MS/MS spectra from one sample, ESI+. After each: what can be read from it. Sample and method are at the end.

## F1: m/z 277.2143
277.2140, 100 [precursor]; 259.2077, 8 [C18H27O+ (loss of H2O)]; 231.2103, 6 [C17H27+ (loss of CH2O2)]; 179.1421, 10 [C12H19O+ (loss of C6H10O)]; 161.1293, 6; 151.1113, 16 [C10H15O+ (loss of C8H14O)]; 135.1165, 7 [C10H15+ (loss of C8H14O2)]; 133.1011, 6 [C10H13+ (loss of C8H16O2)]; 95.0492, 7 [C6H7O+ (loss of C12H22O)]; 93.0707, 7 [C7H9+ (loss of C11H20O2)]
Annotation: Composition C18H29O2+; not identified further. RT = 366 s

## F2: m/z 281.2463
281.2466, 26 [precursor]; 264.2398, 23; 263.2364, 100 [C18H31O+ (loss of H2O)]; 245.2252, 54 [C18H29+ (loss of 2 H2O)]; 175.1475, 17; 125.1337, 23 [C9H17+ (loss of C9H16O2)]; 111.1183, 28 [C8H15+ (loss of C10H18O2)]; 109.1010, 16 [C8H13+ (loss of C10H20O2)]; 97.1004, 35 [C7H13+ (loss of C11H20O2)]; 95.0854, 20 [C7H11+ (loss of C11H22O2)]
Annotation: Composition C18H33O2+; not identified further. Class: Fatty Acyls. RT = 371 s

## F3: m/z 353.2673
353.2684, 75 [precursor]; 336.2512, 17; 335.2553, 80 [C21H35O3+ (loss of H2O)]; 278.2200, 24; 277.2142, 100 [C18H29O2+ (loss of C3H8O2)]; 253.1786, 29 [C15H25O3+ (loss of C6H12O)]; 229.1414, 38 [C12H21O4+ (loss of C9H16)]; 213.1474, 63 [C12H21O3+ (loss of C9H16O)]; 179.1418, 22 [C12H19O+ (loss of C9H18O3)]; 121.0987, 14
Annotation: Ion formula probably C21H37O4+. RT = 375 s

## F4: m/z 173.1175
173.1180, 100 [precursor]; 155.1021, 20; 109.1014, 29 [C8H13+ (loss of CH2O2 + H2O)]
Annotation: Likely formula C9H16O3 ([M+H]+, ion C9H17O3+). RT = 382 s

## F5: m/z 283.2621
283.2612, 30 [precursor]; 266.2531, 14; 265.2519, 100 [C18H33O+ (loss of H2O)]; 247.2416, 68 [C18H31+ (loss of 2 H2O)]; 195.1760, 17 [C13H23O+ (loss of C5H12O)]; 181.1581, 16 [C12H21O+ (loss of C6H14O)]; 153.1275, 17 [C10H17O+ (loss of C8H18O)]; 139.1101, 16 [C9H15O+ (loss of C9H20O)]; 135.1171, 15 [C10H15+ (loss of C8H20O2)]; 97.1012, 14 [C7H13+ (loss of C11H22O2)]
Annotation: Composition C18H35O2+; not identified further. RT = 391 s

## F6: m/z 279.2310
279.2310, 100 [precursor]; 261.2168, 11; 170.1218, 9; 169.1238, 45 [C10H17O2+ (loss of C8H14)]; 161.1322, 9 [C12H17+ (loss of C6H14O2)]; 151.1516, 8; 135.1158, 10 [C10H15+ (loss of C8H16O2)]; 123.1176, 21 [C9H15+ (loss of C9H16O2)]; 109.1007, 19 [C8H13+ (loss of C10H18O2)]; 95.0836, 30
Annotation: Composition C18H31O2+; not identified further. RT = 392 s

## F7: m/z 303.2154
201.1479, 13 [C11H21O3+ (loss of C5H10O2)]; 146.0893, 8; 145.0858, 100 [C7H13O3+ (loss of C9H18O2)]; 89.0235, 18 [C3H5O3+]
Annotation: Likely formula C16H30O5 ([M+H]+, ion C16H31O5+). Class: Fatty Acyls. RT = 404 s.
Structure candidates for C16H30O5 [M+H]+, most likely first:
  0.50 dibutyl 2-butoxybutanedioate, CCCCOC(=O)CC(OCCCC)C(=O)OCCCC
  0.15 bis(2-methylpropyl) 2-(2-methylpropoxy)butanedioate, CC(C)COC(=O)CC(OCC(C)C)C(=O)OCC(C)C
  0.35 other

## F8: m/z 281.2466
281.2478, 51 [precursor]; 279.2293, 36; 264.2444, 38; 263.2375, 100 [C18H31O+ (loss of H2O)]; 245.2225, 31; 179.1459, 26; 165.1270, 27 [C11H17O+ (loss of C7H16O)]; 111.1155, 31 [C8H15+ (loss of C10H18O2)]; 97.1017, 39 [C7H13+ (loss of C11H20O2)]; 95.0845, 51 [C7H11+ (loss of C11H22O2)]
Annotation: Composition C18H33O2+; not identified further. RT = 408 s

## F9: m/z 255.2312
255.2308, 41 [precursor]; 238.2237, 19; 237.2212, 100 [C16H29O+ (loss of H2O)]; 219.2098, 78 [C16H27+ (loss of 2 H2O)]; 181.1602, 14 [C12H21O+ (loss of C4H10O)]; 167.1434, 20 [C11H19O+ (loss of C5H12O)]; 153.1269, 15 [C10H17O+ (loss of C6H14O)]; 149.1332, 14; 139.1132, 16 [C9H15O+ (loss of C7H16O)]; 125.0975, 13 [C8H13O+ (loss of C8H18O)]
Annotation: Composition C16H31O2+; not identified further. RT = 429 s

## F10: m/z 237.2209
237.2227, 100 [precursor]; 219.2093, 34 [C16H27+ (loss of H2O)]; 163.1377, 8; 163.0802, 12; 149.1306, 8; 121.0989, 8; 111.0812, 8 [C7H11O+ (loss of C9H18)]; 109.1006, 8 [C8H13+ (loss of C8H16O)]; 105.0349, 10; 95.0844, 9 [C7H11+ (loss of C9H18O)]
Annotation: Composition C16H29O+; not identified further. RT = 430 s

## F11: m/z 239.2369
239.2347, 27 [precursor]; 221.2232, 16; 163.0758, 64; 127.1446, 12; 123.1177, 34 [C9H15+ (loss of C7H16O)]; 109.1021, 48 [C8H13+ (loss of C8H18O)]; 105.0363, 17; 97.1023, 20 [C7H13+ (loss of C9H18O)]; 95.0866, 100 [C7H11+ (loss of C9H20O)]; 85.1009, 29 [C6H13+ (loss of C10H18O)]
Annotation: Composition C16H31O+; not identified further. Class: Fatty Acyls. RT = 458 s

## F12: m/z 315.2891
315.2852, 7; 298.2766, 7; 297.2775, 52 [C19H37O2+ (loss of H2O)]; 240.2394, 18; 239.2362, 100 [C16H31O+ (loss of C3H8O2)]; 149.0581, 21; 123.1180, 5 [C9H15+ (loss of C10H24O3)]; 109.0997, 7 [C8H13+]; 95.0866, 5 [C7H11+]; 83.0855, 4 [C6H11+]
Annotation: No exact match. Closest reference: Ceratodictyol, CCCCCCCCCCC(O)C=CCCCOCC(O)CO ([M+H]+ 331.2843), shifted by -15.9949 (-O). Formula C19H38O3, [M+H]+. Reads as one oxygen fewer (a deoxy form). The formula is firmer than the structure. RT = 474 s

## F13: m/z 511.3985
511.4027, 9 [precursor]; 508.3702, 7; 494.3845, 14; 493.3839, 31 [C30H53O5+ (loss of H2O)]; 324.2982, 12; 323.2962, 66 [C21H39O2+ (loss of C9H16O4)]; 297.2387, 7; 230.1499, 10; 229.1443, 100 [C12H21O4+]; 189.1150, 9
Annotation: Likely formula C30H54O6 ([M+H]+, ion C30H55O6+). Class: Fatty Acyls. RT = 510 s.
Structure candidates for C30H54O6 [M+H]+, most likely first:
  0.05 CCCCCCCCC=CCCCCCCCC(=O)OCC(C)OC(=O)CCCCCCCC(=O)O (in silico)
  0.05 CCCCCCCCC=CCCCCCCCC(=O)OCCCOC(=O)CCCCCCCC(=O)O (in silico)
  0.04 CCCCCCCCC=CCCCCCCCC(=O)OC(C)COC(=O)CCCCCCCC(=O)O (in silico)
  0.86 other

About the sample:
Species: Homo sapiens
Instrument: maXis
Sample: material: skin swab; clinical group: deceased; method: reverse phase C18, positive ESI, maXis II; extract: 80% methanol; treatment: decomposition of donor body outdoors
Data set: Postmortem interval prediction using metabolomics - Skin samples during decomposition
